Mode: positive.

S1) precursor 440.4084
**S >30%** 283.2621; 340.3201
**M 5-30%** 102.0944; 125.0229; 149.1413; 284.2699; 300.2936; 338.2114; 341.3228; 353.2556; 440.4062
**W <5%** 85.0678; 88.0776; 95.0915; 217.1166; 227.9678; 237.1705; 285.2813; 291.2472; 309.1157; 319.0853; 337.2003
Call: Ion C27H54NO3+, likely [M+H]+ of C27H53NO3; structure open. Retention time: 8.0 min.
Annotated peaks: 340.3201 C21H42NO2+; 300.2936 C18H38NO2+; 285.2813 C18H37O2+; 283.2621 C18H35O2+; 88.0776 C4H10NO+
Possible structures for C27H53NO3 [M+H]+ (probability): CCCCCCCCCCCCCCCC(=O)OCCN1C(C)(C)CC(O)CC1(C)C (in silico) 0.21; something else 0.79

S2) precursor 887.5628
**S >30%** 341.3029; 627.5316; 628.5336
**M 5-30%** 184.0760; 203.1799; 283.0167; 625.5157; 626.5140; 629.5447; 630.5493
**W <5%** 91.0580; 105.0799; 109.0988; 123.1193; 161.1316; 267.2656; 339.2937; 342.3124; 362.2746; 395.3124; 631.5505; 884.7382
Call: Ion C47H84O13P+, likely [M+H]+ of C47H83O13P; structure open. Class: Glycerophospholipids. Retention time: 8.1 min.
Annotated peaks: 283.0167 C15H8O4P+; 203.1799 C15H23+

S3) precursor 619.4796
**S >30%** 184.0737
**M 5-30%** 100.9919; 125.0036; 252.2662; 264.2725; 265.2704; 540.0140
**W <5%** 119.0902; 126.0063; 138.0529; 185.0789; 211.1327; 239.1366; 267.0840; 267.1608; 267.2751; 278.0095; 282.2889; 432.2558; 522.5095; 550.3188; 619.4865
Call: sphingomyelin; SM 28:1;O2; C33H67N2O6P; [M+H]+. Sum composition; the individual chains are not resolved. Retention time: 8.1 min.
Annotated peaks: 619.4865 precursor; 184.0737 C5H15NO4P+

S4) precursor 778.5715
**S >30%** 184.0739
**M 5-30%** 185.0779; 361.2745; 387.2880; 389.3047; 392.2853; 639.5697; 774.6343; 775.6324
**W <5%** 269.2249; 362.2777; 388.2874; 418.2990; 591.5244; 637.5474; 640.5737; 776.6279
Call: The ion is C45H81NO7P+. Class: Glycerophospholipids. Retention time: 8.2 min.
Annotated peaks: 389.3047 C25H41O3+; 388.2874 C24H38NO3+; 387.2880 C25H39O3+; 361.2745 C23H37O3+; 184.0739 C5H15NO4P+

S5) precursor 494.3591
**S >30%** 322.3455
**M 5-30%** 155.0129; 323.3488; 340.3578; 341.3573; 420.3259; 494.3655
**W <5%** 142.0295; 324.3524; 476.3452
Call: Lipid LPE O-20:1 (C25H52NO6P, [M+H]+), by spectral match. The chain is known only by its carbons and double bonds. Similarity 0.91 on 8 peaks. Retention time: 8.4 min.
Annotated peaks: 494.3655 precursor; 420.3259 C22H47NO4P+ (C3H6O2 lost); 340.3578 C22H46NO+; 322.3455 C22H44N+

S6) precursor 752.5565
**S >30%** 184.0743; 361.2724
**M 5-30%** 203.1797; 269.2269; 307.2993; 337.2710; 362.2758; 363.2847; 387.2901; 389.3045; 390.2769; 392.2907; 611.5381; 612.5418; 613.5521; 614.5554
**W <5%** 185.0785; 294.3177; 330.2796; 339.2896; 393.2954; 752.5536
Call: The ion is C41H80NNaO7P+. Class: Glycerophospholipids. This ion alone may not settle the call. Retention time: 8.4 min.
Annotated peaks: 752.5536 precursor; 611.5381 C39H72NaO3+; 337.2710 C19H38NaO3+; 294.3177 C20H40N+

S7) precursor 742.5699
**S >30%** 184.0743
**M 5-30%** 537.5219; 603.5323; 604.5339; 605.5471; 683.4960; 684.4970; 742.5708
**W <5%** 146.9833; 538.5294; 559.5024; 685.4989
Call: Ion C42H81NO7P+, likely [M+H]+ of C42H80NO7P; structure open. Class: Glycerophospholipids. Retention time: 8.5 min.
Annotated peaks: 742.5708 precursor; 184.0743 C5H15NO4P+; 146.9833 C4H4O4P+

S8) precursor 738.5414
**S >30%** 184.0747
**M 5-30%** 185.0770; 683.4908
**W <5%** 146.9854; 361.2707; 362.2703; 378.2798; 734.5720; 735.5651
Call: Ion C42H77NO7P+, likely [M+H]+ of C42H76NO7P; structure open. Retention time: 9.1 min.
Annotated peaks: 362.2703 C22H36NO3+

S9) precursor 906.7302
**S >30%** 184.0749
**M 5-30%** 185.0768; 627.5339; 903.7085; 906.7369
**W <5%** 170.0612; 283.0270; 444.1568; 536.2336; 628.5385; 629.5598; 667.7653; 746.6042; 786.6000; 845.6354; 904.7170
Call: Ion C54H101NO7P+, likely [M+H]+ of C54H100NO7P; structure open. Class: Glycerophospholipids. Retention time: 9.3 min.

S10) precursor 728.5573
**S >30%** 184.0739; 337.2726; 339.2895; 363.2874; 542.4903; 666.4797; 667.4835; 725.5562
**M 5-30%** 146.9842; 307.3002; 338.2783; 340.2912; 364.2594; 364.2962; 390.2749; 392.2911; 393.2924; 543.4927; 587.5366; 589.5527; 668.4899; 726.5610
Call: The ion is C41H79NO7P+. Class: Glycerophospholipids. Retention time: 9.4 min.
Annotated peaks: 542.4903 C36H64NO2+; 392.2911 C20H43NO4P+; 390.2749 C20H41NO4P+; 364.2962 C19H43NO3P+; 364.2594 C18H39NO4P+; 363.2874 C23H39O3+; 339.2895 C21H39O3+; 337.2726 C21H37O3+; 307.3002 C21H39O+; 184.0739 C5H15NO4P+; 146.9842 C4H4O4P+

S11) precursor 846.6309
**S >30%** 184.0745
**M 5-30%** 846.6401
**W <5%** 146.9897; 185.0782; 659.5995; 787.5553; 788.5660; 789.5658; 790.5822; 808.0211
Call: Level 3: PC O-42:7 | C50H88NO7P | [M+H]+. Only the total of carbons and double bonds is known. Retention time: 9.4 min.
Annotated peaks: 788.5660 C46H79NO7P+ (C4H10 lost); 184.0745 C5H15NO4P+

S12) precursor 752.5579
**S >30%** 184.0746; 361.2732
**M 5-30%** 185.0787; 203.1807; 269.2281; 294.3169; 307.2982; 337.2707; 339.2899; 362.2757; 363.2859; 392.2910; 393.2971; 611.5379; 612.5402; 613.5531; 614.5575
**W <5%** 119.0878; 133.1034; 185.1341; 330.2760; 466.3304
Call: The ion is C43H79NO7P+. Class: Glycerophospholipids. Retention time: 9.5 min.
Annotated peaks: 612.5402 C40H70NO3+; 392.2910 C20H43NO4P+; 361.2732 C23H37O3+; 339.2899 C21H39O3+; 307.2982 C21H39O+; 294.3169 C20H40N+; 269.2281 C20H29+; 203.1807 C15H23+; 184.0746 C5H15NO4P+

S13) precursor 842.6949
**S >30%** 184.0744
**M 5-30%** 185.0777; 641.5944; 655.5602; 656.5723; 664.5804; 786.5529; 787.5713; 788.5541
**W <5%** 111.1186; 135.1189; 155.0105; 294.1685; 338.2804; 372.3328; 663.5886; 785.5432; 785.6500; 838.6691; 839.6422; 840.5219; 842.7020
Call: Formula only (level 4): ion C49H97NO7P+; adduct uncertain. Retention time: 9.5 min.
Annotated peaks: 842.7020 precursor; 664.5804 C41H79NO3P+; 656.5723 C39H79NO4P+; 184.0744 C5H15NO4P+

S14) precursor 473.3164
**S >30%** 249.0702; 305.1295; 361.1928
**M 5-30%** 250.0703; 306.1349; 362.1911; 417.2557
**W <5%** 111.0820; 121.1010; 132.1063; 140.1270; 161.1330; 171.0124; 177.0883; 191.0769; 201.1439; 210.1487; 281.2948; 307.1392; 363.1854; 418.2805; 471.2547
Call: Ion C29H46O3P+, likely [M+H]+ of C29H45O3P; structure open. Class: Benzene and substituted derivatives. Retention time: 9.8 min.
Annotated peaks: 417.2557 C25H38O3P+ (C4H8 lost); 361.1928 C21H30O3P+; 305.1295 C17H22O3P+
Possible structures for C29H45O3P [M+H]+ (probability): CC(C)(C)c1ccc(OP(C)(=O)Oc2ccc(C(C)(C)C)cc2C(C)(C)C)c(C(C)(C)C)c1 0.25; bis(2,4-ditert-butylphenyl) methyl phosphite, COP(Oc1ccc(C(C)(C)C)cc1C(C)(C)C)Oc1ccc(C(C)(C)C)cc1C(C)(C)C 0.14; Cc1cc(C(C)(C)C)c(OP(O)Oc2ccc(C(C)(C)C)cc2C(C)(C)C)c(C(C)(C)C)c1 0.11; something else 0.50

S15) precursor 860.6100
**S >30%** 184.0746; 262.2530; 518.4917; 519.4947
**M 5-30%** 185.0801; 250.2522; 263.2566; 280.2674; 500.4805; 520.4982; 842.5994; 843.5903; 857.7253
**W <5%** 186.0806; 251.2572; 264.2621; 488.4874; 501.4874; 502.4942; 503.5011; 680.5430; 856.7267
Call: C46H85NO13, [M+H]+: Hex2Cer 18:2;O2/16:0 or an isomer (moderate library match). Double-bond positions are not determined. Class: dihexosylceramide. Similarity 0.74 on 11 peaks. Retention time: 9.9 min.
Annotated peaks: 843.5903 C46H83O13+ (NH3 lost); 842.5994 C46H84NO12+ (H2O lost); 680.5430 C40H74NO7+; 518.4917 C34H64NO2+; 501.4874 C31H65O4+; 488.4874 C33H62NO+; 262.2530 C18H32N+; 250.2522 C17H32N+

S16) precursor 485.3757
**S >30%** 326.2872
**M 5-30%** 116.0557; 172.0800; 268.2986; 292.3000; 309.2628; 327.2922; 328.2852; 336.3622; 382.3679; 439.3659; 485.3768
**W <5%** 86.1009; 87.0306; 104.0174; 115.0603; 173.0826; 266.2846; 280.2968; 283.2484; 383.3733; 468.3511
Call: Ion C27H53N2O3S+, likely [M+H]+ of C27H52N2O3S; structure open. Retention time: 10.1 min.
Annotated peaks: 485.3768 precursor; 468.3511 C27H50NO3S+ (NH3 lost); 382.3679 C24H48NO2+; 336.3622 C23H46N+; 328.2852 C19H38NO3+; 326.2872 C20H40NS+; 309.2628 C20H37S+; 292.3000 C20H38N+; 268.2986 C18H38N+; 172.0800 C8H14NOS+

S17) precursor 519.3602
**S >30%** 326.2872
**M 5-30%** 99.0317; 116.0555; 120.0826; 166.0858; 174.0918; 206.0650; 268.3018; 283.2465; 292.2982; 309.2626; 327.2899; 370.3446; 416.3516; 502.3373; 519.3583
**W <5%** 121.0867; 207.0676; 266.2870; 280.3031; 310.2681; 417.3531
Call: Ion C30H51N2O3S+, likely [M+H]+ of C30H50N2O3S; structure open. Class: Carboxylic acids and derivatives. Retention time: 10.1 min.
Annotated peaks: 519.3583 precursor; 502.3373 C30H48NO3S+ (NH3 lost); 416.3516 C27H46NO2+; 309.2626 C20H37S+; 292.2982 C20H38N+; 283.2465 C18H35S+; 268.3018 C18H38N+; 206.0650 C11H12NOS+; 174.0918 C11H12NO+; 166.0858 C9H12NO2+; 120.0826 C8H10N+
Possible structures for C30H50N2O3S [M+H]+ (probability): CCCCCCCCC=CCCCCCCCCNC(CS)C(=O)NC(Cc1ccccc1)C(=O)O (in silico) 0.21; something else 0.79

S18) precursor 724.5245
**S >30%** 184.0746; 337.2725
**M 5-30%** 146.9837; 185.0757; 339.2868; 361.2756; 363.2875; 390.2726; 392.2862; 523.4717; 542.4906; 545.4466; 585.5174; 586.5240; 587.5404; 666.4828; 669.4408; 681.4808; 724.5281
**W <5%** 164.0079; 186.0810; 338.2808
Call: The ion is C41H75NO7P+. Retention time: 10.2 min.
Annotated peaks: 724.5281 precursor; 666.4828 C38H69NO6P+ (C3H6O lost); 587.5404 C39H71O3+; 586.5240 C38H68NO3+; 523.4717 C33H63O4+; 363.2875 C23H39O3+; 361.2756 C23H37O3+; 338.2808 C17H41NO3P+; 337.2725 C21H37O3+; 184.0746 C5H15NO4P+; 146.9837 C4H4O4P+

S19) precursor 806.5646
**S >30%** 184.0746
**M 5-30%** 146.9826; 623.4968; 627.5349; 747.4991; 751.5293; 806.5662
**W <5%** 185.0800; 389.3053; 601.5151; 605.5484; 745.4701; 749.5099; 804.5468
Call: Ion C46H81NO8P+, likely [M+H]+ of C46H80NO8P; structure open. Class: Glycerophospholipids. Retention time: 10.6 min.
Annotated peaks: 806.5662 precursor; 751.5293 C43H76O8P+ (C3H5N lost); 747.4991 C43H72O8P+ (C3H9N lost); 184.0746 C5H15NO4P+

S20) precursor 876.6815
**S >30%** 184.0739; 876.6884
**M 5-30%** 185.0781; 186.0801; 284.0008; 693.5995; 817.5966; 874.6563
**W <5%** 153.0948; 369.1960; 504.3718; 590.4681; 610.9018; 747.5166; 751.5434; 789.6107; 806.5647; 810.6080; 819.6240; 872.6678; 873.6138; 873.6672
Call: ether phosphatidylcholine; PC O-44:6; C52H94NO7P; [M+H]+. Retention time: 10.8 min.
Annotated peaks: 876.6884 precursor; 184.0739 C5H15NO4P+

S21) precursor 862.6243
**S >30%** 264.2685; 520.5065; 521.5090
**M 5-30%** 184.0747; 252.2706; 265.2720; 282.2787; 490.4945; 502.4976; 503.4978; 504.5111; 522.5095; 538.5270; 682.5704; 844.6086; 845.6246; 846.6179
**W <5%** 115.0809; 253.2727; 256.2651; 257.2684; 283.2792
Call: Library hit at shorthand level: Hex2Cer 18:1;O2/16:0 | C46H87NO13 | [M+H]+. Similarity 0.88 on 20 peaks. Retention time: 10.8 min.
Annotated peaks: 682.5704 C40H76NO7+; 538.5270 C34H68NO3+; 520.5065 C34H66NO2+; 504.5111 C34H66NO+; 502.4976 C34H64NO+; 282.2787 C18H36NO+; 264.2685 C18H34N+; 256.2651 C16H34NO+; 252.2706 C17H34N+

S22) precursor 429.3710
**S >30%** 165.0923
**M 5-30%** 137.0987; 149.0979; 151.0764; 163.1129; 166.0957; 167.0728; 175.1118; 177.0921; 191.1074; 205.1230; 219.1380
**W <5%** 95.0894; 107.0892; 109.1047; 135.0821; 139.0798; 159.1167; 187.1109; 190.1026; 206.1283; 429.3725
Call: The ion is C29H49O2+. Retention time: 11.0 min.
Annotated peaks: 429.3725 precursor; 219.1380 C14H19O2+; 205.1230 C13H17O2+; 191.1074 C12H15O2+; 177.0921 C11H13O2+; 175.1118 C12H15O+; 165.0923 C10H13O2+; 163.1129 C11H15O+; 151.0764 C9H11O2+; 149.0979 C10H13O+; 135.0821 C9H11O+
Possible structures (probability): Cc1c(C)c2c(c(C)c1O)C=CC(C)(CCCC(C)CCCC(C)CCCC(C)C)O2 as [M+H]+ 0.12; Tocopherylquinone, CC1=C(C)C(=O)C(CCC(C)(O)CCCC(C)CCCC(C)CCCC(C)C)=C(C)C1=O as [M+H-H2O]+ 0.09; Cc1c(C)c2c(c(C)c1O)CCC(C)(CCCC(C)CCCC(C)CCCC(C)(C)O)O2 as [M+H-H2O]+ 0.04; 13-hydroxy-alpha-tocopherol, Cc1c(C)c2c(c(C)c1O)CCC(C)(CCCC(C)CCCC(C)CCCC(C)CO)O2 as [M+H-H2O]+ 0.03; something else 0.72

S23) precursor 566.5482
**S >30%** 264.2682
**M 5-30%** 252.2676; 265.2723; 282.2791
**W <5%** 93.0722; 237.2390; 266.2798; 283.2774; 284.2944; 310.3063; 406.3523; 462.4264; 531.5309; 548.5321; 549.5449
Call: Head-group and chain ions give ceramide: Cer 18:1;O2/18:0, C36H71NO3, [M+H]+. Double-bond positions are not determined. Retention time: 11.1 min.
Annotated peaks: 282.2791 C18H36NO+; 264.2682 C18H34N+; 252.2676 C17H34N+

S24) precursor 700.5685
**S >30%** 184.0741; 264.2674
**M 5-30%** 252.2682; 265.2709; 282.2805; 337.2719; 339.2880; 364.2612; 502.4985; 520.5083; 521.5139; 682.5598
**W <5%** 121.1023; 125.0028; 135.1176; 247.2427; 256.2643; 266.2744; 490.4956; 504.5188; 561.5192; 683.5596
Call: HexCer 18:1;O2/16:0, C40H77NO8, [M+H]+; hexosylceramide by its class-specific fragments. Retention time: 11.1 min.
Annotated peaks: 682.5598 C40H76NO7+ (H2O lost); 520.5083 C34H66NO2+; 502.4985 C34H64NO+; 339.2880 C21H39O3+; 337.2719 C21H37O3+; 282.2805 C18H36NO+; 264.2674 C18H34N+; 252.2682 C17H34N+

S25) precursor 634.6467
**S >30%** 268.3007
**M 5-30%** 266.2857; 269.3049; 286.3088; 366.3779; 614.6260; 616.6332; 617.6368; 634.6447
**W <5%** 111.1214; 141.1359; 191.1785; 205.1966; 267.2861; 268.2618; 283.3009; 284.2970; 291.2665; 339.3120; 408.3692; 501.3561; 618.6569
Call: Ion C42H84NO2+, likely [M+H]+ of C42H83NO2; structure open. Retention time: 11.4 min.
Annotated peaks: 366.3779 C24H48NO+; 286.3088 C18H40NO+; 284.2970 C18H38NO+; 268.3007 C18H38N+; 266.2857 C18H36N+; 191.1785 C14H23+
Possible structures for C42H83NO2 [M+H]+ (probability): N-[(2S,3R)-3-hydroxyoctadecan-2-yl]tetracos-15-enamide, CCCCCCCCC=CCCCCCCCCCCCCCC(=O)NC(C)C(O)CCCCCCCCCCCCCCC 0.30; CCCCCCCCC=CCCCCCCCCCCCCCC(=O)NCCCCCCCCCCCCCCCCCCO (in silico) 0.03; something else 0.67

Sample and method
Sample origin: Homo sapiens
MS platform: maXis
Sample metadata: clinical group: cystic fibrosis; method: Bruker maXis Impact II, C18 reversed-phase LC-MS/MS; extract: ethyl acetate and methanol; material: sputum
Study: Longitudinal CF Sputum Samples
Tags: Cystic Fibrosis
